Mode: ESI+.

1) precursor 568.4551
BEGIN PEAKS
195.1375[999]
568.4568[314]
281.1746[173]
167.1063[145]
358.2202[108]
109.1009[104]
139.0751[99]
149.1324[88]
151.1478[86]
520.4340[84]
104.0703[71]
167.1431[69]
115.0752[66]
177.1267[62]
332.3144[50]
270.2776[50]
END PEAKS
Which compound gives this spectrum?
Ion formula C33H62NO6+; adduct and structure open. Confidence 0.93. tR 24.1 min.
Peaks: 568.4568: C33H62NO6+ (precursor) | 520.4340: C32H58NO4+ (loss of CH4O2) | 358.2202: C18H32NO6+ | 332.3144: C19H42NO3+ | 281.1746: C16H25O4+ | 270.2776: C17H36NO+ | 195.1375: C12H19O2+ | 177.1267: C12H17O+ | 167.1431: C11H19O+ | 167.1063: C10H15O2+ | 151.1478: C11H19+ | 149.1324: C11H17+ | 139.0751: C8H11O2+ | 115.0752: C6H11O2+ | 109.1009: C8H13+ | 104.0703: C4H10NO2+

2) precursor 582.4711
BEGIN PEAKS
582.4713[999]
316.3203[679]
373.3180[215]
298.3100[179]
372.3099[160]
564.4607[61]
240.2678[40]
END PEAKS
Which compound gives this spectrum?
C34H64NO6+ fits the precursor and fragments; [M+H]+ of C34H63NO6. Structure not assigned. tR 29.8 min.
Peaks: 582.4713: C34H64NO6+ (precursor) | 564.4607: C34H62NO5+ (loss of H2O) | 372.3099: C21H42NO4+ | 316.3203: C19H42NO2+ | 298.3100: C19H40NO+ | 240.2678: C16H34N+

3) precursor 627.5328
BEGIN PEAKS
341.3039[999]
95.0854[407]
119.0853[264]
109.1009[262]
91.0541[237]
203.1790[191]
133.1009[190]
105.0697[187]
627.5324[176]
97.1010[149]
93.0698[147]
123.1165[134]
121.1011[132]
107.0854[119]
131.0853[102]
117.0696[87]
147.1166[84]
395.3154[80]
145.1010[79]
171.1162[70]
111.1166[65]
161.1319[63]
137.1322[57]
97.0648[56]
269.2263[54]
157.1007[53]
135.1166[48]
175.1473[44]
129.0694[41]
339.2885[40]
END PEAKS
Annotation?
Ion C41H71O4+, likely [M+H-H2O]+ of C41H72O5; structure open. Likely class: Glycerolipids. Confidence 0.95. tR 30.7 min.
Peaks: 627.5324: C41H71O4+ (precursor) | 395.3154: C24H43O4+ | 341.3039: C21H41O3+ | 339.2885: C21H39O3+ | 269.2263: C20H29+ | 203.1790: C15H23+ | 175.1473: C13H19+ | 171.1162: C13H15+ | 161.1319: C12H17+ | 157.1007: C12H13+ | 147.1166: C11H15+ | 145.1010: C11H13+ | 137.1322: C10H17+ | 135.1166: C10H15+ | 133.1009: C10H13+ | 131.0853: C10H11+ | 129.0694: C10H9+ | 123.1165: C9H15+ | 121.1011: C9H13+ | 119.0853: C9H11+ | 117.0696: C9H9+ | 111.1166: C8H15+ | 109.1009: C8H13+ | 107.0854: C8H11+ | 105.0697: C8H9+ | 97.1010: C7H13+ | 97.0648: C6H9O+ | 95.0854: C7H11+ | 93.0698: C7H9+ | 91.0541: C7H7+

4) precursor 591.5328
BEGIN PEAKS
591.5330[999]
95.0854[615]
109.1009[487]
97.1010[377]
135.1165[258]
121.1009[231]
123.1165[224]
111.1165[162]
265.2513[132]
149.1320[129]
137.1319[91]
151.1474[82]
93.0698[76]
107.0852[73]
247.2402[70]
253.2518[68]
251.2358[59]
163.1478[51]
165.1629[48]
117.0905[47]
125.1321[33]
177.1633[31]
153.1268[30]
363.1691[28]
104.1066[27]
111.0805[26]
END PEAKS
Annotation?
Ion C38H71O4+, likely [M+H-H2O]+ of C38H72O5; structure open. Likely class: Glycerolipids. Confidence 0.95. tR 27.2 min.
Peaks: 591.5330: C38H71O4+ (precursor) | 265.2513: C18H33O+ | 253.2518: C17H33O+ | 251.2358: C17H31O+ | 247.2402: C18H31+ | 177.1633: C13H21+ | 165.1629: C12H21+ | 163.1478: C12H19+ | 153.1268: C10H17O+ | 151.1474: C11H19+ | 149.1320: C11H17+ | 137.1319: C10H17+ | 135.1165: C10H15+ | 125.1321: C9H17+ | 123.1165: C9H15+ | 121.1009: C9H13+ | 117.0905: C6H13O2+ | 111.1165: C8H15+ | 111.0805: C7H11O+ | 109.1009: C8H13+ | 107.0852: C8H11+ | 97.1010: C7H13+ | 95.0854: C7H11+ | 93.0698: C7H9+

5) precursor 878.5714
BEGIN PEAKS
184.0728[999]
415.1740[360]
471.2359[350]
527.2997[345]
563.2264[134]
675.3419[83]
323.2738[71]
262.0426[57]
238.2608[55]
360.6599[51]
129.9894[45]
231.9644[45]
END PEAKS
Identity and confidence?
Fragments are those of a phosphatidylcholine. Mass fits PC 44:12, C52H80NO8P, as [M+H]+. tR 23.5 min.
Peaks: 323.2738: C24H35+ | 184.0728: C5H15NO4P+

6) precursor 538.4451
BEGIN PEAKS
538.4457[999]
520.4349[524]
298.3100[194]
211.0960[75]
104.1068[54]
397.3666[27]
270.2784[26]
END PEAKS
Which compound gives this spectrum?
Ion formula probably C32H60NO5+. Confidence 0.81. tR 29.8 min.
Peaks: 538.4457: C32H60NO5+ (precursor) | 520.4349: C32H58NO4+ (loss of H2O) | 397.3666: C25H49O3+ | 298.3100: C19H40NO+ | 270.2784: C17H36NO+ | 211.0960: C11H15O4+ | 104.1068: C5H14NO+

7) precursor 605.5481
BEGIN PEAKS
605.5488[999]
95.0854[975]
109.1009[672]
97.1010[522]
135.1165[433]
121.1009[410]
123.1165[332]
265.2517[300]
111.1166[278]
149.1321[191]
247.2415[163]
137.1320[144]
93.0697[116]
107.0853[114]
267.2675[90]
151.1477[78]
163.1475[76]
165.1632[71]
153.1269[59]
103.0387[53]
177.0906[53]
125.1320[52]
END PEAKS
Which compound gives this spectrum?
Ion C39H73O4+, likely [M+H-H2O]+ of C39H74O5; structure open. Likely class: Glycerolipids. Confidence 0.95. tR 23.7 min.
Peaks: 605.5488: C39H73O4+ (precursor) | 267.2675: C18H35O+ | 265.2517: C18H33O+ | 247.2415: C18H31+ | 177.0906: C11H13O2+ | 165.1632: C12H21+ | 163.1475: C12H19+ | 153.1269: C10H17O+ | 151.1477: C11H19+ | 149.1321: C11H17+ | 137.1320: C10H17+ | 135.1165: C10H15+ | 125.1320: C9H17+ | 123.1165: C9H15+ | 121.1009: C9H13+ | 111.1166: C8H15+ | 109.1009: C8H13+ | 107.0853: C8H11+ | 103.0387: C4H7O3+ | 97.1010: C7H13+ | 95.0854: C7H11+ | 93.0697: C7H9+

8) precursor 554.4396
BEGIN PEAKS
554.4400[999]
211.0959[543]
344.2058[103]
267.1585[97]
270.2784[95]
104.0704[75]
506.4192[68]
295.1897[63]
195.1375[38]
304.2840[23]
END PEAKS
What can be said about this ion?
Ion formula probably C32H60NO6+. Confidence 0.76. tR 24.0 min.
Peaks: 554.4400: C32H60NO6+ (precursor) | 506.4192: C31H56NO4+ (loss of CH4O2) | 344.2058: C17H30NO6+ | 304.2840: C17H38NO3+ | 295.1897: C17H27O4+ | 270.2784: C17H36NO+ | 267.1585: C15H23O4+ | 211.0959: C11H15O4+ | 195.1375: C12H19O2+ | 104.0704: C4H10NO2+

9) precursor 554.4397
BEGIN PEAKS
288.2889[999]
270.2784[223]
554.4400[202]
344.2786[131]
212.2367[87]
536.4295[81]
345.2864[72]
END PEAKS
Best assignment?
Ion formula probably C32H60NO6+. Confidence 0.82. tR 25.8 min.
Peaks: 554.4400: C32H60NO6+ (precursor) | 536.4295: C32H58NO5+ (loss of H2O) | 344.2786: C19H38NO4+ | 288.2889: C17H38NO2+ | 270.2784: C17H36NO+ | 212.2367: C14H30N+

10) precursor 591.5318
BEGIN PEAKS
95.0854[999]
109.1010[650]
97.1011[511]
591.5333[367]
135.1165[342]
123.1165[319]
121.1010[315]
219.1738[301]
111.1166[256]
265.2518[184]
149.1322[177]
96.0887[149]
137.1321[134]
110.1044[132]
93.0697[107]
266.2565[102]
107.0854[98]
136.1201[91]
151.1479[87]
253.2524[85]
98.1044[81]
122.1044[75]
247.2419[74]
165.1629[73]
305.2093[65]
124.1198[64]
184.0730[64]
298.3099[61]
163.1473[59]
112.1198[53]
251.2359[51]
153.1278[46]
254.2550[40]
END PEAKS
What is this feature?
Ion C38H71O4+, likely [M+H-H2O]+ of C38H72O5; structure open. Likely class: Glycerolipids. Confidence 0.92. tR 27.1 min.
Peaks: 591.5333: C38H71O4+ (precursor) | 305.2093: C19H29O3+ | 265.2518: C18H33O+ | 253.2524: C17H33O+ | 251.2359: C17H31O+ | 247.2419: C18H31+ | 219.1738: C15H23O+ | 165.1629: C12H21+ | 163.1473: C12H19+ | 153.1278: C10H17O+ | 151.1479: C11H19+ | 149.1322: C11H17+ | 137.1321: C10H17+ | 135.1165: C10H15+ | 123.1165: C9H15+ | 121.1010: C9H13+ | 111.1166: C8H15+ | 109.1010: C8H13+ | 107.0854: C8H11+ | 97.1011: C7H13+ | 95.0854: C7H11+ | 93.0697: C7H9+

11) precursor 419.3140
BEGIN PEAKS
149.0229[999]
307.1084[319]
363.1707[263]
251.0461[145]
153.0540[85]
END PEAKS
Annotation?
Ion C26H43O4+, likely [M+H]+ of C26H42O4; structure open. Likely class: Benzene and substituted derivatives. Confidence 0.94. tR 30.5 min.
Peaks: 153.0540: C8H9O3+ | 149.0229: C8H5O3+
Chance of each structure for C26H42O4 [M+H]+: 30% Diisononyl phthalate, CC(C)CCCCCCOC(=O)c1ccccc1C(=O)OCCCCCCC(C)C | 4% Octyl decyl phthalate, CCCCCCCCCCOC(=O)c1ccccc1C(=O)OCCCCCCCC | 66% none of these

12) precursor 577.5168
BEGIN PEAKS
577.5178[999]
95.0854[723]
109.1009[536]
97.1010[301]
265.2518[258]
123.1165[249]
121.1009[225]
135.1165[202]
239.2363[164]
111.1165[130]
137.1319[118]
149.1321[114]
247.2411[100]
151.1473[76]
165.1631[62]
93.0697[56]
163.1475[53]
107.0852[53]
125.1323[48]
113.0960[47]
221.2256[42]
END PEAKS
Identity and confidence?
Ion formula C37H69O4+; adduct and structure open. Likely class: Glycerolipids. Confidence 1.00. tR 25.7 min.
Peaks: 577.5178: C37H69O4+ (precursor) | 265.2518: C18H33O+ | 247.2411: C18H31+ | 239.2363: C16H31O+ | 221.2256: C16H29+ | 165.1631: C12H21+ | 163.1475: C12H19+ | 151.1473: C11H19+ | 149.1321: C11H17+ | 137.1319: C10H17+ | 135.1165: C10H15+ | 125.1323: C9H17+ | 123.1165: C9H15+ | 121.1009: C9H13+ | 113.0960: C7H13O+ | 111.1165: C8H15+ | 109.1009: C8H13+ | 107.0852: C8H11+ | 97.1010: C7H13+ | 95.0854: C7H11+ | 93.0697: C7H9+

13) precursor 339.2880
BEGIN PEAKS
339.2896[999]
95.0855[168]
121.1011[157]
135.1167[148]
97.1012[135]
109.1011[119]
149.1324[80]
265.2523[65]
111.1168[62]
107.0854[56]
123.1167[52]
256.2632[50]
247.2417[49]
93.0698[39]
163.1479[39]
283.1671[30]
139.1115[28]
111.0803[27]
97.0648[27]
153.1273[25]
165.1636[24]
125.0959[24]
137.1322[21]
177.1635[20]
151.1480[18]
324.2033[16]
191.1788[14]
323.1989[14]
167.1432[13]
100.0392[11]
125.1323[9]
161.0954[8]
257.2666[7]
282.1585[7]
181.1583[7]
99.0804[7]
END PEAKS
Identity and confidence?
Ion formula C21H39O3+; adduct and structure open. Confidence 1.00. tR 26.7 min.
Peaks: 339.2896: C21H39O3+ (precursor) | 265.2523: C18H33O+ (loss of C3H6O2) | 247.2417: C18H31+ (loss of C3H8O3) | 191.1788: C14H23+ | 181.1583: C12H21O+ | 177.1635: C13H21+ | 167.1432: C11H19O+ | 165.1636: C12H21+ | 163.1479: C12H19+ | 161.0954: C11H13O+ | 153.1273: C10H17O+ | 151.1480: C11H19+ | 149.1324: C11H17+ | 139.1115: C9H15O+ | 137.1322: C10H17+ | 135.1167: C10H15+ | 125.1323: C9H17+ | 125.0959: C8H13O+ | 123.1167: C9H15+ | 121.1011: C9H13+ | 111.1168: C8H15+ | 111.0803: C7H11O+ | 109.1011: C8H13+ | 107.0854: C8H11+ | 99.0804: C6H11O+ | 97.1012: C7H13+ | 97.0648: C6H9O+ | 95.0855: C7H11+ | 93.0698: C7H9+

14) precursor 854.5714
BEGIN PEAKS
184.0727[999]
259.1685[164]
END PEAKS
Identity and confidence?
phosphatidylcholine; PC 42:10; C50H80NO8P; [M+H]+. Only the total of carbons and double bonds is known. tR 26.8 min.
Peaks: 259.1685: C17H23O2+ | 184.0727: C5H15NO4P+

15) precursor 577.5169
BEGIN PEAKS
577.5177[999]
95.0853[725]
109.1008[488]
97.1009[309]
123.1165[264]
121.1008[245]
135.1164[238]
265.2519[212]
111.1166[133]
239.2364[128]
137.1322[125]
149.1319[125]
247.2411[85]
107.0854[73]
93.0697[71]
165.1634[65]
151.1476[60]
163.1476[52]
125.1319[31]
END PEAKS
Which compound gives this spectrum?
Ion formula C37H69O4+; adduct and structure open. Likely class: Glycerolipids. Confidence 1.00. tR 26.7 min.
Peaks: 577.5177: C37H69O4+ (precursor) | 265.2519: C18H33O+ | 247.2411: C18H31+ | 239.2364: C16H31O+ | 165.1634: C12H21+ | 163.1476: C12H19+ | 151.1476: C11H19+ | 149.1319: C11H17+ | 137.1322: C10H17+ | 135.1164: C10H15+ | 125.1319: C9H17+ | 123.1165: C9H15+ | 121.1008: C9H13+ | 111.1166: C8H15+ | 109.1008: C8H13+ | 107.0854: C8H11+ | 97.1009: C7H13+ | 95.0853: C7H11+ | 93.0697: C7H9+

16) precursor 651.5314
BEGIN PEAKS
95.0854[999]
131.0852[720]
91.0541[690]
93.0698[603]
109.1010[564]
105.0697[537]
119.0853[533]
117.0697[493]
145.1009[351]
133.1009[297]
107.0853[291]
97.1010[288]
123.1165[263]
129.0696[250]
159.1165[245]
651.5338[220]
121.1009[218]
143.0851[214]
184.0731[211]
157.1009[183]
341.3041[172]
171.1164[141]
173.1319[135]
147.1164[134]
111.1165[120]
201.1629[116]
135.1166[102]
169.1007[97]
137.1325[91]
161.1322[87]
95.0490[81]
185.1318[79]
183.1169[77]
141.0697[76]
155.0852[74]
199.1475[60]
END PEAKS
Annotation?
Ion C43H71O4+, likely [M+H-H2O]+ of C43H72O5; structure open. Likely class: Glycerolipids. Confidence 0.95. tR 25.8 min.
Peaks: 651.5338: C43H71O4+ (precursor) | 341.3041: C21H41O3+ | 201.1629: C15H21+ | 199.1475: C15H19+ | 185.1318: C14H17+ | 184.0731: C9H12O4+• | 183.1169: C14H15+ | 173.1319: C13H17+ | 171.1164: C13H15+ | 169.1007: C13H13+ | 161.1322: C12H17+ | 159.1165: C12H15+ | 157.1009: C12H13+ | 155.0852: C12H11+ | 147.1164: C11H15+ | 145.1009: C11H13+ | 143.0851: C11H11+ | 141.0697: C11H9+ | 137.1325: C10H17+ | 135.1166: C10H15+ | 133.1009: C10H13+ | 131.0852: C10H11+ | 129.0696: C10H9+ | 123.1165: C9H15+ | 121.1009: C9H13+ | 119.0853: C9H11+ | 117.0697: C9H9+ | 111.1165: C8H15+ | 109.1010: C8H13+ | 107.0853: C8H11+ | 105.0697: C8H9+ | 97.1010: C7H13+ | 95.0854: C7H11+ | 95.0490: C6H7O+ | 93.0698: C7H9+ | 91.0541: C7H7+

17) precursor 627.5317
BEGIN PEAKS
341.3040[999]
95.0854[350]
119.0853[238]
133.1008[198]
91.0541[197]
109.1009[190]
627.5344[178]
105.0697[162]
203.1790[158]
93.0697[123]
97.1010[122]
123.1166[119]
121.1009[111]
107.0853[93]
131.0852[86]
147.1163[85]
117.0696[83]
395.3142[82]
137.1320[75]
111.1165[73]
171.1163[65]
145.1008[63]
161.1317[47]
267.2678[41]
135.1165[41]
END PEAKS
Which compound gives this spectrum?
Ion C41H71O4+, likely [M+H-H2O]+ of C41H72O5; structure open. Likely class: Glycerolipids. Confidence 0.95. tR 26.5 min.
Peaks: 627.5344: C41H71O4+ (precursor) | 395.3142: C24H43O4+ | 341.3040: C21H41O3+ | 267.2678: C18H35O+ | 203.1790: C15H23+ | 171.1163: C13H15+ | 161.1317: C12H17+ | 147.1163: C11H15+ | 145.1008: C11H13+ | 137.1320: C10H17+ | 135.1165: C10H15+ | 133.1008: C10H13+ | 131.0852: C10H11+ | 123.1166: C9H15+ | 121.1009: C9H13+ | 119.0853: C9H11+ | 117.0696: C9H9+ | 111.1165: C8H15+ | 109.1009: C8H13+ | 107.0853: C8H11+ | 105.0697: C8H9+ | 97.1010: C7H13+ | 95.0854: C7H11+ | 93.0697: C7H9+ | 91.0541: C7H7+

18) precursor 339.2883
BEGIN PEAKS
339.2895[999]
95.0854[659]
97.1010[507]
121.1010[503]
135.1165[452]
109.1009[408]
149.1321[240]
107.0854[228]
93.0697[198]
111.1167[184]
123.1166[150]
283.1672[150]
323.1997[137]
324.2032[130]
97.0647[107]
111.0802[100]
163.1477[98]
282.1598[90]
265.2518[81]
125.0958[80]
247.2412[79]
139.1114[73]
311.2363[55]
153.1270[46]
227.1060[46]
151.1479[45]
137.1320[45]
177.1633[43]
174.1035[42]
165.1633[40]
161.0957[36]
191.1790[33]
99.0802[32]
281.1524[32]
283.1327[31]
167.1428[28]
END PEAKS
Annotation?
Ion formula C21H39O3+; adduct and structure open. Confidence 1.00. tR 23.6 min.
Peaks: 339.2895: C21H39O3+ (precursor) | 265.2518: C18H33O+ (loss of C3H6O2) | 247.2412: C18H31+ (loss of C3H8O3) | 191.1790: C14H23+ | 177.1633: C13H21+ | 167.1428: C11H19O+ | 165.1633: C12H21+ | 163.1477: C12H19+ | 161.0957: C11H13O+ | 153.1270: C10H17O+ | 151.1479: C11H19+ | 149.1321: C11H17+ | 139.1114: C9H15O+ | 137.1320: C10H17+ | 135.1165: C10H15+ | 125.0958: C8H13O+ | 123.1166: C9H15+ | 121.1010: C9H13+ | 111.1167: C8H15+ | 111.0802: C7H11O+ | 109.1009: C8H13+ | 107.0854: C8H11+ | 99.0802: C6H11O+ | 97.1010: C7H13+ | 97.0647: C6H9O+ | 95.0854: C7H11+ | 93.0697: C7H9+

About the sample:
Species: Homo sapiens
Acquired on: LTQ Orbitrap Velos
Preparation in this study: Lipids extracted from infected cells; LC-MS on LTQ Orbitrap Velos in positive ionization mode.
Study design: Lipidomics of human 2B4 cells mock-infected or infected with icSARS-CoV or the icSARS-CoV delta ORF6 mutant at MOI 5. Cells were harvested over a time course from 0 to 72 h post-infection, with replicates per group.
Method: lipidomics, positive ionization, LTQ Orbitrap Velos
Strain: 2B4
Treatment: icSARS-CoV infection
Dose: MOI 5
Material: cells
Time: 72 h post-infection
Dataset: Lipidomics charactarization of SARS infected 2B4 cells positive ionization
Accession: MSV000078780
